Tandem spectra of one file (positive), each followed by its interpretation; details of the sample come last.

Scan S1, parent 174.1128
{"Mz": [97.0649, 137.0599, 139.0755, 109.0650, 81.0701, 157.0864, 111.0806, 127.0753, 93.0700, 99.0442, 111.0443, 69.0703, 155.1069, 113.0597], "rel": [100, 44, 40, 39, 32, 26, 21, 19, 18, 17, 16, 13, 11, 11], "assignment": ["C6H9O+ (loss of C2H7NO2)", "", "C8H11O2+ (loss of H2O + NH3)", "C7H9O+ (loss of CH7NO2)", "C6H9+ (loss of C2H7NO3)", "C8H13O3+ (loss of NH3)", "C7H11O+ (loss of CH5NO2)", "C7H11O2+ (loss of CH5NO)", "C7H9+ (loss of CH7NO3)", "C5H7O2+ (loss of C3H9NO)", "C6H7O2+ (loss of C2H9NO)", "C5H9+", "", "C6H9O2+ (loss of C2H7NO)"]}
Annotation: Likely formula C8H12O3 ([M+NH4]+, ion C8H16NO3+). Confidence 0.97. tR 1.1 min.

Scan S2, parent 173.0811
{"Mz": [137.0600, 97.0650, 109.0650, 81.0701, 127.0755, 111.0442, 139.0755, 148.9773, 155.0704, 99.0443, 173.0807, 87.0443, 111.0807, 157.0865], "rel": [100, 78, 70, 51, 33, 26, 25, 20, 20, 17, 15, 12, 12, 12], "assignment": ["C8H9O2+ (loss of 2 H2O)", "C6H9O+ (loss of C2H4O3)", "C7H9O+ (loss of CH2O2 + H2O)", "C6H9+ (loss of C2H4O4)", "C7H11O2+ (loss of CH2O2)", "C6H7O2+ (loss of C2H6O2)", "", "", "C8H11O3+ (loss of H2O)", "C5H7O2+ (loss of C3H6O2)", "C8H13O4+ (precursor)", "C4H7O2+ (loss of C4H6O2)", "C7H11O+ (loss of CH2O3)", ""]}
Annotation: Ion formula C8H13O4+; adduct and structure open. Confidence 0.99. tR 1.1 min.

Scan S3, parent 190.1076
{"Mz": [173.0811, 137.0600, 155.0705, 147.1170, 127.0755, 109.0650, 167.9772, 81.0701, 111.0443, 138.0632, 174.0846, 139.9822, 171.1169, 105.0702], "rel": [100, 97, 40, 20, 18, 18, 13, 12, 9, 9, 9, 7, 7, 5], "assignment": ["C8H13O4+ (loss of NH3)", "C8H9O2+ (loss of 2 H2O + NH3)", "C8H11O3+ (loss of H2O + NH3)", "", "C7H11O2+ (loss of CH5NO2)", "C7H9O+ (loss of CH7NO3)", "", "C6H9+", "C6H7O2+ (loss of C2H9NO2)", "", "", "", "", ""]}
Annotation: Likely formula C8H12O4 ([M+NH4]+, ion C8H16NO4+). Confidence 0.95. tR 1.1 min.

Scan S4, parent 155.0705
{"Mz": [111.0442, 81.0701, 109.0650, 155.0705, 95.0492, 67.0547, 137.0599, 127.0755, 83.0494, 113.9638, 99.0442, 97.0649, 85.0286, 129.0547], "rel": [100, 95, 61, 49, 45, 39, 37, 31, 25, 22, 18, 16, 14, 13], "assignment": ["C6H7O2+ (loss of C2H4O)", "C6H9+ (loss of C2H2O3)", "C7H9O+ (loss of CH2O2)", "C8H11O3+ (precursor)", "C6H7O+ (loss of C2H4O2)", "C5H7+ (loss of C3H4O3)", "C8H9O2+ (loss of H2O)", "C7H11O2+ (loss of CO)", "C5H7O+ (loss of C3H4O2)", "", "C5H7O2+ (loss of C3H4O)", "C6H9O+ (loss of C2H2O2)", "C4H5O2+ (loss of C4H6O)", "C6H9O3+ (loss of C2H2)"]}
Annotation: Ion formula C8H11O3+; adduct and structure open. Confidence 1.00. tR 1.1 min.

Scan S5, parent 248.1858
{"Mz": [167.1071, 85.0650, 195.1020, 125.0965, 185.1178, 121.1016, 149.0961, 107.0857, 137.0602, 115.0755, 213.1115, 153.0915, 109.0649, 81.0702], "rel": [100, 65, 61, 50, 33, 31, 28, 28, 23, 23, 22, 21, 21, 18], "assignment": ["C10H15O2+ (loss of C2H11NO2)", "C5H9O+", "", "C8H13O+", "C10H17O3+ (loss of C2H9NO)", "C9H13+", "C10H13O+ (loss of C2H13NO3)", "C8H11+", "", "C6H11O2+", "", "C9H13O2+ (loss of C3H13NO2)", "C7H9O+", "C6H9+"]}
Annotation: Likely formula C12H22O4 ([M+NH4]+, ion C12H26NO4+). Confidence 0.92. tR 1.2 min.

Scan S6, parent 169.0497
{"Mz": [141.0549, 169.0498, 109.0287, 123.0806, 74.0604, 109.0650, 126.0313, 151.0757, 133.0650, 81.0701, 111.0442, 142.0585, 95.0857, 110.0602], "rel": [100, 57, 46, 24, 23, 22, 19, 19, 14, 12, 10, 10, 10, 9], "assignment": ["C7H9O3+ (loss of CO)", "C8H9O4+ (precursor)", "C6H5O2+ (loss of C2H4O2)", "", "", "", "C6H6O3+•", "", "", "C6H9+ (loss of C2O4)", "C6H7O2+ (loss of C2H2O2)", "", "", ""]}
Annotation: Likely formula C8H8O4 ([M+H]+, ion C8H9O4+). Confidence 0.95. tR 1.2 min.
Chance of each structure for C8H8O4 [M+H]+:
- 2,6-Dimethoxyquinone, COC1=CC(=O)C=C(OC)C1=O: 0.18
- 2,5-Dimethoxy-1,4-benzoquinone, COC1=CC(=O)C(OC)=CC1=O: 0.14
- 4,5-dimethoxycyclohexa-3,5-diene-1,2-dione, COC1=CC(=O)C(=O)C=C1OC: 0.05
- 3,5-dimethoxycyclohexa-3,5-diene-1,2-dione, COC1=CC(=O)C(=O)C(OC)=C1: 0.04
- something else: 0.59

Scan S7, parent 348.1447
{"Mz": [303.0861, 151.0393, 304.0894, 123.0442, 139.0392, 147.0442, 181.0500, 165.0553, 152.0426, 193.0498, 285.0748], "rel": [100, 64, 20, 16, 9, 8, 7, 6, 6, 5, 5], "assignment": ["C16H15O6+ (loss of C2H7N)", "C8H7O3+", "", "C7H7O2+", "C7H7O3+", "C9H7O2+", "C9H9O4+", "C9H9O3+", "", "C10H9O4+", "C16H13O5+ (loss of C2H9NO)"]}
Annotation: Ion formula C18H22NO6+; adduct and structure open. Likely class: Flavonoids. Confidence 0.98. tR 1.2 min.

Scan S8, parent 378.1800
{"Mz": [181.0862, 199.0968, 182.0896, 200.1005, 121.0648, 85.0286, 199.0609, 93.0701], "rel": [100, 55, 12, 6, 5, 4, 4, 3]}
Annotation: Unassigned. tR 1.3 min.

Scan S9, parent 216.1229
{"Mz": [181.0862, 99.0442, 139.0755, 153.0912, 95.0493, 93.0700, 135.0805, 163.0756, 111.0806, 199.0961, 109.0650, 101.0599, 97.0648, 182.0898], "rel": [100, 61, 28, 24, 23, 22, 22, 22, 19, 16, 14, 13, 12, 12], "assignment": ["C10H13O3+ (loss of H2O + NH3)", "C5H7O2+", "C8H11O2+ (loss of C2H7NO2)", "C9H13O2+ (loss of CH5NO2)", "C6H7O+", "C7H9+", "C9H11O+ (loss of CH7NO3)", "C10H11O2+ (loss of 2 H2O + NH3)", "C7H11O+", "C10H15O4+ (loss of NH3)", "C7H9O+", "C5H9O2+", "C6H9O+", ""]}
Annotation: Likely formula C10H14O4 ([M+NH4]+, ion C10H18NO4+). Confidence 1.00. tR 1.3 min.
Chance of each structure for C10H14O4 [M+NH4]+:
- 1-(2-methyl-5-oxooxolan-2-yl)pentane-1,4-dione, CC(=O)CCC(=O)C1(C)CCC(=O)O1: 0.23
- CC1C2OC3(C)CC(=O)C1CC3(O)O2: 0.03
- something else: 0.74

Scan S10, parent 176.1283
{"Mz": [141.0912, 123.0806, 95.0857, 97.0649, 81.0702, 142.0946, 128.9508, 146.9614, 125.0027, 85.0286, 135.9456, 159.1019], "rel": [100, 29, 17, 17, 13, 10, 8, 6, 5, 5, 4, 3], "assignment": ["C8H13O2+ (loss of H2O + NH3)", "", "C7H11+ (loss of CH7NO3)", "C6H9O+ (loss of C2H9NO2)", "C6H9+ (loss of C2H9NO3)", "", "", "", "", "C4H5O2+ (loss of C4H13NO)", "", ""]}
Annotation: Likely formula C8H14O3 ([M+NH4]+, ion C8H18NO3+). Confidence 0.95. tR 1.3 min.
Chance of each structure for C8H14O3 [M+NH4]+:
- 5-ethyl-5-[(1R)-1-hydroxyethyl]oxolan-2-one, CCC1(C(C)O)CCC(=O)O1: 0.05
- 4-ethyl-5-oxohexanoic acid, CCC(CCC(=O)O)C(C)=O: 0.05
- 6-(1-hydroxyethyl)-5-methyloxan-2-one, CC(O)C1OC(=O)CCC1C: 0.04
- something else: 0.86

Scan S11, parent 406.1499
{"Mz": [303.0862, 151.0391, 104.0706, 304.0899, 123.0439, 139.0391, 205.0838, 225.1101, 165.0547, 147.0437, 87.0440, 163.0389, 181.0497, 227.0916], "rel": [100, 52, 32, 16, 16, 10, 9, 9, 8, 7, 5, 4, 4, 4], "assignment": ["C16H15O6+", "C8H7O3+", "C4H10NO2+", "", "C7H7O2+", "C7H7O3+", "", "", "C9H9O3+", "C9H7O2+", "C4H7O2+", "C9H7O3+", "C9H9O4+", "C11H15O5+"]}
Annotation: Likely formula C20H23NO8 ([M+H]+, ion C20H24NO8+). Likely class: Flavonoids. Confidence 0.94. tR 1.3 min.
Chance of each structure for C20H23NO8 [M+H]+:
- O=C(O)CCCNCc1c(O)cc(O)c2c1OC(c1ccc(O)c(O)c1)C(O)C2 (in silico): 0.20
- something else: 0.80

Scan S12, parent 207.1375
{"Mz": [155.1068, 149.0965, 137.0600, 124.0841, 149.0602, 207.1374, 152.0792, 123.0803, 170.0892, 165.1276, 161.0595, 166.0501, 109.0648, 95.0490], "rel": [100, 71, 42, 34, 34, 29, 19, 17, 15, 15, 14, 13, 12, 11], "assignment": ["C9H15O2+ (loss of C4H4)", "C10H13O+ (loss of C3H6O)", "C8H9O2+ (loss of C5H10)", "", "C9H9O2+ (loss of C4H10)", "C13H19O2+ (precursor)", "", "", "", "C11H17O+ (loss of C2H2O)", "", "", "C7H9O+ (loss of C6H10O)", "C6H7O+"]}
Annotation: Likely formula C13H18O2 ([M+H]+, ion C13H19O2+). Confidence 0.92. tR 1.3 min.

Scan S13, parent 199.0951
{"Mz": [181.0862, 199.0945, 121.0649, 93.0700, 166.0627, 182.0898, 91.0543, 140.0706, 149.0602, 95.0493, 139.0755, 103.0544, 111.0806, 135.0807], "rel": [100, 48, 25, 21, 13, 12, 8, 8, 8, 7, 6, 5, 5, 5], "assignment": ["C10H13O3+ (loss of H2O)", "C10H15O4+ (precursor)", "C8H9O+ (loss of C2H6O3)", "C7H9+", "C9H10O3+•", "", "C7H7+", "", "C9H9O2+ (loss of CH6O2)", "C6H7O+", "C8H11O2+ (loss of C2H4O2)", "C8H7+ (loss of C2H8O4)", "C7H11O+ (loss of C3H4O3)", "C9H11O+ (loss of CH2O2 + H2O)"]}
Annotation: Ion formula C10H15O4+; adduct and structure open. Confidence 1.00. tR 1.3 min.

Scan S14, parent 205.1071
{"Mz": [123.0806, 151.0756, 169.0862, 187.0967, 95.0856, 141.0912, 81.0701, 105.0700, 137.0599, 124.0840, 152.0790, 79.0545, 170.0896], "rel": [100, 61, 35, 27, 24, 16, 13, 10, 9, 8, 7, 6, 5], "assignment": ["", "C9H11O2+ (loss of 3 H2O)", "C9H13O3+ (loss of 2 H2O)", "C9H15O4+ (loss of H2O)", "C7H11+", "C8H13O2+ (loss of CH2O2 + H2O)", "C6H9+", "C8H9+", "", "", "", "C6H7+", ""]}
Annotation: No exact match. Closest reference: Hydroxysebacic acid, O=C(O)CCCCCCC(O)CC(=O)O ([M+H]+ 219.1227), shifted by -14.0157 (-CH2). Formula C9H16O5, [M+H]+. The formula is firmer than the structure. tR 1.3 min.

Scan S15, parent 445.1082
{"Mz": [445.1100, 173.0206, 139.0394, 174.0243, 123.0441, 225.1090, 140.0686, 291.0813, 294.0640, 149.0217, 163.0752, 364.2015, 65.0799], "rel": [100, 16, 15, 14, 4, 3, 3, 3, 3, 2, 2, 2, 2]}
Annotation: Unknown. tR 1.4 min.

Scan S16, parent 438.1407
{"Mz": [289.0706, 123.0442, 139.0392, 290.0738, 163.0393, 151.0394, 187.0392, 159.0444, 177.0551, 167.0706, 124.0478, 243.0653, 149.0604, 185.0599], "rel": [100, 63, 34, 16, 13, 12, 8, 8, 6, 5, 4, 4, 4, 4], "assignment": ["C15H13O6+", "C7H7O2+", "C7H7O3+", "", "C9H7O3+", "C8H7O3+", "C11H7O3+", "C10H7O2+", "C10H9O3+", "C9H11O3+", "", "", "", ""]}
Annotation: Likely formula C20H20O10 ([M+NH4]+, ion C20H24NO10+). Likely class: Flavonoids. Confidence 0.99. tR 1.4 min.

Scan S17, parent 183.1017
{"Mz": [125.0598, 99.0441, 165.0912, 137.0963, 123.0805, 183.1018, 97.0649, 93.0700, 95.0856, 155.1068, 147.0806, 119.0856, 127.0754, 71.0495], "rel": [100, 78, 77, 59, 58, 49, 42, 39, 34, 25, 22, 19, 15, 14], "assignment": ["C7H9O2+ (loss of C3H6O)", "C5H7O2+ (loss of C5H8O)", "C10H13O2+ (loss of H2O)", "C9H13O+ (loss of CH2O2)", "", "C10H15O3+ (precursor)", "C6H9O+ (loss of C4H6O2)", "C7H9+ (loss of C3H6O3)", "C7H11+ (loss of C3H4O3)", "C9H15O2+ (loss of CO)", "C10H11O+ (loss of 2 H2O)", "C9H11+ (loss of CH2O2 + H2O)", "C7H11O2+ (loss of C3H4O)", "C4H7O+"]}
Annotation: Ion formula C10H15O3+; adduct and structure open. Confidence 1.00. tR 1.4 min.

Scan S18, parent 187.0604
{"Mz": [155.0341, 129.0911, 127.0391, 141.0548, 156.0374, 151.0756, 123.0806, 109.0286, 169.0862, 109.0648, 187.0603, 169.0497, 128.0425, 111.0442], "rel": [100, 58, 50, 19, 9, 7, 7, 7, 5, 4, 4, 4, 3, 3], "assignment": ["C7H7O4+ (loss of CH4O)", "", "C6H7O3+ (loss of C2H4O2)", "C7H9O3+ (loss of CH2O2)", "", "", "", "C6H5O2+ (loss of C2H6O3)", "", "C7H9O+ (loss of CH2O4)", "C8H11O5+ (precursor)", "", "", ""]}
Annotation: Likely formula C8H10O5 ([M+H]+, ion C8H11O5+). Confidence 0.96. tR 1.4 min.
Chance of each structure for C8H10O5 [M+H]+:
- methyl 2-(3-methoxy-5-oxo-2H-furan-2-yl)acetate, COC(=O)CC1OC(=O)C=C1OC: 0.15
- methyl 4-methoxy-2-methyl-5-oxo-2H-furan-3-carboxylate, COC(=O)C1=C(OC)C(=O)OC1C: 0.03
- something else: 0.82

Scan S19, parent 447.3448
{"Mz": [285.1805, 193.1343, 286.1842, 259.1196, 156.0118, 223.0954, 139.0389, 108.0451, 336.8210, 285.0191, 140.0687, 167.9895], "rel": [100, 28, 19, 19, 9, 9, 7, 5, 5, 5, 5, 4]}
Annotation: No annotation. tR 1.4 min.

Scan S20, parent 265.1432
{"Mz": [135.0806, 175.0757, 265.1438, 203.1067, 187.1120, 247.1328, 139.0392, 119.0857, 175.1118, 161.0963, 159.0807, 201.1275, 165.0913, 95.0493], "rel": [100, 92, 80, 66, 65, 64, 61, 61, 60, 54, 51, 50, 50, 50], "assignment": ["C9H11O+", "C11H11O2+ (loss of C4H10O2)", "C15H21O4+ (precursor)", "C13H15O2+ (loss of C2H6O2)", "C13H15O+ (loss of C2H6O3)", "C15H19O3+ (loss of H2O)", "C7H7O3+", "C9H11+", "C12H15O+ (loss of C3H6O3)", "C11H13O+", "C11H11O+", "C14H17O+ (loss of CH2O2 + H2O)", "C10H13O2+", "C6H7O+"]}
Annotation: Ion formula C15H21O4+; adduct and structure open. Confidence 1.00. tR 1.4 min.

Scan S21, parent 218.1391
{"Mz": [183.1018, 99.0442, 165.0913, 155.1069, 184.1052, 137.0963, 123.0806, 127.0755, 141.0912, 144.0811, 125.0599, 166.0946, 95.0856], "rel": [100, 31, 27, 13, 12, 7, 7, 7, 5, 5, 5, 3, 3], "assignment": ["C10H15O3+ (loss of H2O + NH3)", "C5H7O2+", "C10H13O2+ (loss of 2 H2O + NH3)", "C9H15O2+ (loss of CH5NO2)", "", "C9H13O+ (loss of CH7NO3)", "", "C7H11O2+ (loss of C3H9NO2)", "C8H13O2+ (loss of C2H7NO2)", "", "C7H9O2+ (loss of C3H11NO2)", "", ""]}
Annotation: Likely formula C10H16O4 ([M+NH4]+, ion C10H20NO4+). Confidence 0.99. tR 1.5 min.
Chance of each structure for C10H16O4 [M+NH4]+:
- 6,9-dioxo-decanoic acid, CC(=O)CCC(=O)CCCCC(=O)O: 0.18
- something else: 0.82

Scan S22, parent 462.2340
{"Mz": [265.1435, 247.1332, 266.1472, 203.1068, 229.1221, 175.0756, 135.0806, 211.1116, 187.1117, 217.1230, 201.1277, 165.0907, 248.1362, 205.0477], "rel": [100, 34, 18, 12, 10, 10, 10, 8, 7, 7, 7, 7, 6, 6], "assignment": ["C15H21O4+", "C15H19O3+", "", "C13H15O2+", "C15H17O2+", "C11H11O2+", "C9H11O+", "C15H15O+", "C13H15O+", "C14H17O2+", "C14H17O+", "C10H13O2+", "", ""]}
Annotation: Likely formula C21H32O10 ([M+NH4]+, ion C21H36NO10+). Likely class: Prenol lipids. Confidence 0.99. tR 1.5 min.
Chance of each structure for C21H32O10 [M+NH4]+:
- dihydrophaseic acid 4-O-glucoside, CC(C=CC1(O)C2(C)COC1(C)CC(OC1OC(CO)C(O)C(O)C1O)C2)=CC(=O)O: 0.28
- CC1C2(OC3OC(CO)C(O)C(O)C3O)CC34CC(=O)OC3(CC(O)C4C)C1(C)CO2: 0.05
- something else: 0.67

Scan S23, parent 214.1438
{"Mz": [153.0912, 168.1020, 95.0492, 109.0649, 107.0857, 179.1069, 195.1017, 151.0395, 149.0961, 93.0700, 137.0598, 151.0756, 81.0701, 155.0706], "rel": [100, 97, 65, 57, 46, 40, 37, 35, 34, 33, 32, 31, 30, 29], "assignment": ["C9H13O2+ (loss of C2H7NO)", "C9H14NO2+ (loss of C2H6O)", "C6H7O+", "C7H9O+", "C8H11+", "C11H15O2+ (loss of H2O + NH3)", "", "", "C10H13O+ (loss of CH7NO2)", "C7H9+", "C8H9O2+ (loss of C3H11NO)", "C9H11O2+ (loss of C2H9NO)", "C6H9+", "C8H11O3+ (loss of C3H9N)"]}
Annotation: Ion formula C11H20NO3+; adduct and structure open. Confidence 1.00. tR 1.5 min.

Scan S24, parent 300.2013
{"Mz": [89.0598, 133.0861, 283.1750, 177.1123, 284.1783, 90.0631, 134.0893, 195.1228], "rel": [100, 55, 37, 15, 6, 5, 4, 3], "assignment": ["C4H9O2+", "C6H13O3+", "C12H27O7+ (loss of NH3)", "", "", "", "", ""]}
Annotation: C12H26O7, seen as [M+NH4]+; assigned to Hexaethylene glycol, OCCOCCOCCOCCOCCOCCO. Likely class: Organooxygen compounds. Confidence 0.94. tR 1.5 min.
Chance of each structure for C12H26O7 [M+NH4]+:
- Hexaethylene glycol, OCCOCCOCCOCCOCCOCCO: 0.94
- something else: 0.06

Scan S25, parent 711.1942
{"Mz": [127.0391, 139.0391, 163.0392, 123.0442, 291.0863, 247.0604, 289.0697, 135.0444, 151.0389, 275.0559, 271.0582, 409.0927, 287.0551, 301.0704], "rel": [100, 68, 46, 39, 36, 30, 25, 23, 22, 19, 19, 18, 17, 12], "assignment": ["C6H7O3+", "C7H7O3+", "C9H7O3+", "C7H7O2+", "C15H15O6+", "C13H11O5+", "C15H13O6+", "C8H7O2+", "C8H7O3+", "C14H11O6+", "", "C22H17O8+", "C15H11O6+", "C16H13O6+"]}
Annotation: Likely formula C35H34O16 ([M+H]+, ion C35H35O16+). Likely class: Flavonoids. Confidence 0.97. tR 1.5 min.
Chance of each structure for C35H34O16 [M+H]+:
- Oc1cc(O)c2c(c1)OC(c1ccc(O)c(O)c1)C(OC1OCC(O)C(O)C1O)C2c1c(O)cc(O)c2c1OC(c1ccc(O)c(O)c1)C(O)C2 (in silico): 0.16
- Oc1cc(O)c2c(c1)OC(c1ccc(O)c(O)c1)C(O)C2c1c(OC2OCC(O)C(O)C2O)cc(O)c2c1OC(c1ccc(O)c(O)c1)C(O)C2: 0.06
- something else: 0.78

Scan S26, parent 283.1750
{"Mz": [89.0598, 133.0861, 177.1124, 265.1413, 90.0631, 283.1738], "rel": [100, 43, 8, 5, 5, 3], "assignment": ["C4H9O2+", "C6H13O3+", "C8H17O4+", "", "", "C12H27O7+ (precursor)"]}
Annotation: Putatively Hexaethylene glycol (C12H26O7, [M+H]+): OCCOCCOCCOCCOCCOCCO. Compound class: Organic oxygen compounds > Organooxygen compounds. Possibly an in-source product of S24. tR 1.5 min.

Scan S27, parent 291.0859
{"Mz": [139.0391, 123.0442, 147.0442, 165.0549, 207.0655, 140.0424, 124.0476, 161.0599, 291.0857], "rel": [100, 50, 17, 17, 8, 8, 5, 4, 4], "assignment": ["C7H7O3+", "C7H7O2+", "C9H7O2+", "C9H9O3+", "C11H11O4+ (loss of C4H4O2)", "", "", "C10H9O2+", "C15H15O6+ (precursor)"]}
Annotation: epicatechin, C15H14O6, [M+H]+, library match (level 2). SMILES Oc1cc(O)c2c(c1)OC(c1ccc(O)c(O)c1)C(O)C2 Could also be 3`,4,4`,5,7-Pentahydroxyflavan (Oc1cc(O)c2c(c1)OC(c1ccc(O)c(O)c1)CC2O). Possibly an in-source product of S25. tR 1.5 min.

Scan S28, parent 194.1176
{"Mz": [194.1178, 135.0443, 135.0806, 58.0657, 138.0664, 59.0497, 149.0963, 107.0857, 177.0912, 93.0700, 89.0599, 108.0443, 131.0859, 95.0493], "rel": [100, 52, 27, 18, 18, 14, 10, 10, 8, 6, 6, 5, 5, 5], "assignment": ["C11H16NO2+ (precursor)", "C8H7O2+ (loss of C3H9N)", "C9H11O+ (loss of C2H5NO)", "C3H8N+", "", "C3H7O+", "C10H13O+ (loss of CH3NO)", "C8H11+ (loss of C3H5NO2)", "C11H13O2+ (loss of NH3)", "C7H9+", "", "C6H6NO+ (loss of C5H10O)", "C10H11+ (loss of CH5NO2)", "C6H7O+ (loss of C5H9NO)"]}
Annotation: Likely formula C11H15NO2 ([M+H]+, ion C11H16NO2+). Confidence 0.91. tR 1.5 min.
Chance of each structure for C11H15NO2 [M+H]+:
- 1,3-Benzodioxolylbutanamine, CCC(N)Cc1ccc2c(c1)OCO2: 0.06
- 3,4-Methylenedioxy-N-methylamphetamine (MDMA), CNC(C)Cc1ccc2c(c1)OCO2: 0.04
- something else: 0.90

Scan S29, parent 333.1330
{"Mz": [167.0706, 137.0600, 149.0599, 168.0740, 138.0632, 288.0995], "rel": [100, 88, 12, 10, 7, 4], "assignment": ["C9H11O3+", "C8H9O2+", "", "", "", ""]}
Annotation: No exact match. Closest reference: Epiafzelechin Trimethyl Ether, COc1ccc(C2Oc3cc(OC)cc(OC)c3CC2O)cc1 ([M+H]+ 317.1384), shifted by +15.9949 (+O). Likely C18H20O6, observed as [M+H]+. The link is tentative. tR 1.5 min.

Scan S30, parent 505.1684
{"Mz": [203.0528, 505.1683, 137.0599, 325.1044, 204.0568, 140.0683, 181.0496], "rel": [100, 40, 15, 15, 8, 4, 4], "assignment": ["C6H12NaO6+", "C23H30NaO11+ (precursor)", "C8H9O2+", "C17H18NaO5+", "", "", ""]}
Annotation: C23H30O11, [M+Na]+: Hovetrichoside A or an isomer (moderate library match). COc1cc(C(CO)C(OC2OC(CO)C(O)C(O)C2O)c2ccc(O)c(OC)c2)ccc1O. Belongs to Phenylpropanoids and polyketides > Stilbenes. tR 1.5 min.

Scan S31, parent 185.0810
{"Mz": [153.0547, 125.0598, 185.0810, 154.0625, 170.0575, 110.0363, 126.0630, 139.0390], "rel": [100, 42, 37, 28, 7, 6, 4, 3], "assignment": ["C8H9O3+ (loss of CH4O)", "C7H9O2+ (loss of C2H4O2)", "C9H13O4+ (precursor)", "C8H10O3+•", "", "", "", "C7H7O3+ (loss of C2H6O)"]}
Annotation: C9H12O4, seen as [M+H]+. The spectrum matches 3,4,5-Trimethoxyphenol, COc1cc(O)cc(OC)c1OC (MSI level 2). tR 1.5 min.

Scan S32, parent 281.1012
{"Mz": [81.0338, 263.0914, 221.0812, 281.1012, 204.0785, 235.0964, 185.0810, 191.0703, 220.0735, 209.0810, 223.0958, 264.0954, 181.0863, 234.0888], "rel": [100, 96, 52, 48, 27, 26, 26, 20, 20, 19, 19, 16, 15, 15], "assignment": ["C5H5O+", "C14H15O5+ (loss of H2O)", "C12H13O4+ (loss of C2H4O2)", "C14H17O6+ (precursor)", "C12H12O3+•", "C13H15O4+ (loss of CH2O2)", "C9H13O4+ (loss of C5H4O2)", "C11H11O3+ (loss of C3H6O3)", "C12H12O4+•", "C11H13O4+ (loss of C3H4O2)", "C12H15O4+ (loss of C2H2O2)", "", "C10H13O3+", "C13H14O4+•"]}
Annotation: Ion formula C14H17O6+; adduct and structure open. Confidence 0.99. tR 1.6 min.

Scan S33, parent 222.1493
{"Mz": [222.1493, 136.1123, 87.0442, 137.1157, 83.0857], "rel": [100, 82, 42, 9, 4], "assignment": ["C13H20NO2+ (precursor)", "C9H14N+ (loss of C4H6O2)", "C4H7O2+", "", "C6H11+"]}
Annotation: Ion formula C13H20NO2+; adduct and structure open. Confidence 1.00. tR 1.6 min.

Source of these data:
Source: Homo sapiens
Mass spectrometer: Q Exactive
Extract: ethanol-water (9:1)
Method: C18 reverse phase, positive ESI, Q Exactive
Material: arm skin swab
Time: day 4
Tags: SEED, untargeted metabolomics, fecal
